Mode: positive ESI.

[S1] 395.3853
95.085, 39 (C7H11+); 97.100, 42 (C7H13+)
107.085, 21 (C8H11+); 109.100, 100 (C8H13+)
111.080, 7 (C7H11O+); 111.116, 40 (C8H15+)
115.075, 12 (C6H11O2+); 121.100, 27 (C9H13+)
123.116, 50 (C9H15+); 125.095, 24 (C8H13O+)
125.132, 13 (C9H17+); 127.111, 8 (C8H15O+)
135.116, 14 (C10H15+); 137.132, 26 (C10H17+)
139.111, 5 (C9H15O+); 149.132, 53 (C11H17+)
151.147, 34 (C11H19+); 163.147, 11 (C12H19+)
165.164, 5 (C12H21+); 167.142, 6 (C11H19O+)
177.163, 7 (C13H21+); 179.178, 8 (C13H23+)
191.178, 14 (C14H23+); 319.335, 5 (C23H43+)
339.194, 13; 339.265, 7
377.374, 9; 395.386, 27 (C26H51O2+ precursor)
Result: Ion C26H51O2+, likely [M+H]+ of C26H50O2; structure open. RT = 2675 s

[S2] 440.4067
102.091, 1; 123.116, 2
184.169, 1; 283.262, 11 (C18H35O2+)
300.288, 14 (C18H38NO2+); 340.319, 58 (C21H42NO2+)
384.345, 3 (C23H46NO3+); 440.408, 100 (C27H54NO3+ precursor)
Result: Ion C27H54NO3+, likely [M+H]+ of C27H53NO3; structure open. RT = 2734 s.
Possible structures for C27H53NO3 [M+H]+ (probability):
- CCCCCCCCCCCCCCCC(=O)OCCN1C(C)(C)CC(O)CC1(C)C (in silico) (0.20)
- other (0.80)

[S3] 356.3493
90.939, 4; 92.020, 4
113.008, 4; 133.946, 5
194.200, 4; 235.264, 5
243.034, 4; 294.315, 12 (C20H40N+)
296.328, 6; 300.325, 7 (C19H42NO+)
310.310, 12 (C20H40NO+); 326.340, 100 (C21H44NO+)
328.320, 7 (C20H42NO2+); 338.340, 28 (C22H44NO+)
Result: Ion formula C22H46NO2+; adduct and structure open. RT = 2780 s

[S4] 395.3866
95.085, 48 (C7H11+); 97.064, 9 (C6H9O+)
97.100, 55 (C7H13+); 107.085, 23 (C8H11+)
109.100, 100 (C8H13+); 111.080, 8 (C7H11O+)
111.116, 43 (C8H15+); 121.100, 27 (C9H13+)
123.116, 71 (C9H15+); 125.095, 25 (C8H13O+)
125.132, 20 (C9H17+); 127.111, 9 (C8H15O+)
135.116, 19 (C10H15+); 137.132, 37 (C10H17+)
139.111, 13 (C9H15O+); 143.106, 10 (C8H15O2+)
149.132, 57 (C11H17+); 151.147, 34 (C11H19+)
163.148, 9 (C12H19+); 165.162, 10 (C12H21+)
167.142, 17 (C11H19O+); 177.164, 9 (C13H21+)
191.178, 18 (C14H23+); 264.963, 7
283.131, 8; 339.195, 9
359.365, 9 (C26H47+); 377.376, 16 (C26H49O+)
Result: Ion C26H51O2+, likely [M+H]+ of C26H50O2; structure open. RT = 2794 s

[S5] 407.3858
95.085, 46 (C7H11+); 97.101, 28 (C7H13+)
109.101, 77 (C8H13+); 111.116, 29 (C8H15+)
113.059, 100 (C6H9O2+); 121.101, 14 (C9H13+)
123.080, 33 (C8H11O+); 123.116, 84 (C9H15+)
127.075, 31 (C7H11O2+); 137.096, 40 (C9H13O+)
137.132, 71 (C10H17+); 141.090, 26 (C8H13O2+)
151.111, 27 (C10H15O+); 151.147, 64 (C11H19+)
155.106, 42 (C9H15O2+); 165.127, 26 (C11H17O+)
165.163, 26 (C12H21+); 169.122, 24 (C10H17O2+)
179.142, 23 (C12H19O+); 179.179, 17 (C13H23+)
183.137, 20 (C11H19O2+); 193.158, 18 (C13H21O+)
193.195, 16 (C14H25+); 197.153, 22 (C12H21O2+)
207.174, 15 (C14H23O+); 221.189, 16 (C15H25O+)
389.376, 26 (C27H49O+); 407.387, 52 (C27H51O2+ precursor)
Result: Ion formula C27H51O2+; adduct and structure open. RT = 2806 s

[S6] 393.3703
95.085, 57 (C7H11+); 97.100, 43 (C7H13+)
109.101, 84 (C8H13+); 111.116, 47 (C8H15+)
113.059, 22 (C6H9O2+); 123.116, 100 (C9H15+)
125.132, 20 (C9H17+); 137.132, 93 (C10H17+)
141.090, 18 (C8H13O2+); 151.147, 58 (C11H19+)
155.106, 21 (C9H15O2+); 165.126, 27 (C11H17O+)
165.163, 39 (C12H21+); 179.142, 22 (C12H19O+)
179.179, 32 (C13H23+); 183.137, 83 (C11H19O2+)
193.194, 18 (C14H25+); 197.153, 21 (C12H21O2+)
207.174, 29 (C14H23O+); 221.189, 24 (C15H25O+)
225.184, 21 (C14H25O2+); 249.221, 23 (C17H29O+)
263.236, 21 (C18H31O+); 267.231, 20 (C17H31O2+)
291.267, 23 (C20H35O+); 357.350, 23 (C26H45+)
375.360, 92 (C26H47O+); 376.259, 18
Result: Ion formula probably C26H49O2+. RT = 2807 s

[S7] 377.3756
95.085, 10 (C7H11+); 97.064, 7 (C6H9O+)
97.101, 10 (C7H13+); 107.085, 6 (C8H11+)
109.101, 23 (C8H13+); 111.080, 3 (C7H11O+)
111.116, 12 (C8H15+); 121.101, 11 (C9H13+)
123.116, 27 (C9H15+); 125.095, 12 (C8H13O+)
125.132, 5 (C9H17+); 135.117, 4 (C10H15+)
137.132, 10 (C10H17+); 139.111, 4 (C9H15O+)
149.132, 14 (C11H17+); 151.147, 7 (C11H19+)
153.127, 3 (C10H17O+); 163.147, 5 (C12H19+)
165.163, 3 (C12H21+); 167.142, 19 (C11H19O+)
177.163, 7 (C13H21+); 181.158, 2 (C12H21O+)
191.178, 13 (C14H23+); 205.193, 2 (C15H25+)
233.225, 3 (C17H29+); 358.345, 4
359.366, 10 (C26H47+); 377.377, 100 (C26H49O+ precursor)
Result: Ion formula probably C26H49O+. RT = 2822 s

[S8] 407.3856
95.085, 45 (C7H11+); 97.100, 26 (C7H13+)
109.101, 76 (C8H13+); 111.080, 13 (C7H11O+)
111.116, 28 (C8H15+); 113.059, 100 (C6H9O2+)
123.080, 27 (C8H11O+); 123.116, 78 (C9H15+)
127.075, 29 (C7H11O2+); 137.095, 40 (C9H13O+)
137.132, 71 (C10H17+); 141.090, 28 (C8H13O2+)
151.111, 26 (C10H15O+); 151.147, 62 (C11H19+)
155.106, 40 (C9H15O2+); 165.126, 23 (C11H17O+)
165.163, 30 (C12H21+); 169.121, 22 (C10H17O2+)
179.142, 26 (C12H19O+); 179.178, 19 (C13H23+)
183.137, 16 (C11H19O2+); 193.158, 16 (C13H21O+)
193.195, 17 (C14H25+); 197.153, 20 (C12H21O2+)
211.168, 13 (C13H23O2+); 221.189, 15 (C15H25O+)
389.377, 26 (C27H49O+); 407.386, 43 (C27H51O2+ precursor)
Result: Ion formula C27H51O2+; adduct and structure open. RT = 2869 s

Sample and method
Sample origin: Homo sapiens
MS platform: LTQ Orbitrap Velos
Study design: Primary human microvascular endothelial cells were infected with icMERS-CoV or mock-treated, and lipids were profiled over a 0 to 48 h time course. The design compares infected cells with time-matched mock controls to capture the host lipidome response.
Treatment: icMERS-CoV infection
Extract: MPLEx chloroform phase (lipids)
Method: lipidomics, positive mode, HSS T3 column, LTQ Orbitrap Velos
Time: 48 h
Material: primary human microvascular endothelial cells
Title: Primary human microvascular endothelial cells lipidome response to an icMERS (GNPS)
Tags: omics, lipidomics, MERS-CoV
